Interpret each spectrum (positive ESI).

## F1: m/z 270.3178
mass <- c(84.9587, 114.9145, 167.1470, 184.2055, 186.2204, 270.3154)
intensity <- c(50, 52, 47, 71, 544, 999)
annotation <- c(NA, NA, NA, "C12H26N+", "C12H28N+", "C18H40N+ (precursor)")
Annotation: Ion formula C18H40N+; adduct and structure open. Likely class: Organonitrogen compounds. Elutes at 6.1 min.
Chance of each structure: N-(3-methylpentan-2-yl)dodecan-1-amine, CCCCCCCCCCCCNC(C)C(C)CC as [M+H]+: 0.04 | N,N-dihexylhexan-1-amine, CCCCCCN(CCCCCC)CCCCCC as [M+H]+: 0.03 | decyl-hexyl-dimethylazanium, CCCCCCCCCC[N+](C)(C)CCCCCC as [M]+: 0.03 | not listed: 0.90

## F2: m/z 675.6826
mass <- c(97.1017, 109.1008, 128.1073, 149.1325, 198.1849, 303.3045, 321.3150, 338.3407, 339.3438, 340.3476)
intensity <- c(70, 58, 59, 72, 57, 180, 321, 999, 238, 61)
annotation <- c("C7H13+", "C8H13+", "C7H14NO+", "C11H17+", "C12H24NO+", "C22H39+", "C22H41O+", "C22H44NO+", NA, NA)
Annotation: Ion formula C44H87N2O2+; adduct and structure open. Likely class: Fatty Acyls. Elutes at 9.2 min.

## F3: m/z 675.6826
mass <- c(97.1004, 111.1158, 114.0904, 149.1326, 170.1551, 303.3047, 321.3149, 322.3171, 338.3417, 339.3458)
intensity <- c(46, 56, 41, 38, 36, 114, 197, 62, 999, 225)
annotation <- c("C7H13+", "C8H15+", "C6H12NO+", NA, NA, "C22H39+", "C22H41O+", NA, "C22H44NO+", NA)
Annotation: Ion formula C44H87N2O2+; adduct and structure open. Elutes at 9.2 min.

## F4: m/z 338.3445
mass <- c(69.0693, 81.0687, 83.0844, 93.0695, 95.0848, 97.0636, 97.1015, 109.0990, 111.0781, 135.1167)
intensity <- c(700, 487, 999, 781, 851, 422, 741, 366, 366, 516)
annotation <- c("C5H9+", "C6H9+", "C6H11+", "C7H9+", "C7H11+", "C6H9O+", "C7H13+", "C8H13+", "C7H11O+", "C10H15+")
Annotation: Likely formula C22H43NO ([M+H]+, ion C22H44NO+). Elutes at 10.3 min.

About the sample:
MS platform: maXis
Study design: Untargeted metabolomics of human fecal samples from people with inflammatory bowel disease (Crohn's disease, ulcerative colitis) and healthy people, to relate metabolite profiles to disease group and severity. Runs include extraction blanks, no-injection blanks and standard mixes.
Run type: blank
Project: IBD Severity Part 2 Human Samples
MassIVE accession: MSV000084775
